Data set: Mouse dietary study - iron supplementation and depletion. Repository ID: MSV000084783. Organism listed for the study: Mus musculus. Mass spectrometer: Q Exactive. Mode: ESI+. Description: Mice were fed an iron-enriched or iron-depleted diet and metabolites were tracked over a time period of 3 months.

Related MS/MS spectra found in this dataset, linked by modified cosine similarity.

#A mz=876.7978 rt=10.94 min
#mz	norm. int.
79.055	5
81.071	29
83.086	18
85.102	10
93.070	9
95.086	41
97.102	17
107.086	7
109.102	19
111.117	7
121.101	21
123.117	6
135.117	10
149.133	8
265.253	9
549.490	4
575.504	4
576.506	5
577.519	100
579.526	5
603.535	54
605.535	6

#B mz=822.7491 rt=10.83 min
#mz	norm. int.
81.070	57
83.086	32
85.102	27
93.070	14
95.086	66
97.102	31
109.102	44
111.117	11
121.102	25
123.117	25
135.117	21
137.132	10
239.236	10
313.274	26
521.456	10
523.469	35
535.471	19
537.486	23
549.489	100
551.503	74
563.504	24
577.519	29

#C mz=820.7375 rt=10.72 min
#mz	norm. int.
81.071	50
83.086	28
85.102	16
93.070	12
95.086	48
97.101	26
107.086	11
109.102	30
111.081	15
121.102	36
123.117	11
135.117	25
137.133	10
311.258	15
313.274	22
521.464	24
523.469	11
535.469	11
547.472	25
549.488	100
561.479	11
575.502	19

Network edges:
A vs C: delta m/z 56.060, +C4H8
A vs B: delta m/z 54.049, +C4H6

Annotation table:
C: Main product ions: 549.488 C35H65O4+, 121.102 C9H13+, 95.086 C7H11+, 81.071 C6H9+. Level 3: TG 48:2 | C51H94O6 | [M+NH4]+. Sum composition; the individual chains are not resolved.
A: Fragment formulas: 603.535 C39H71O4+, 577.519 C37H69O4+. Level 3: TG 52:2 | C55H102O6 | [M+NH4]+.
B: C51H100NO6+; most likely C51H96O6 as [M+NH4]+. No structure assigned.
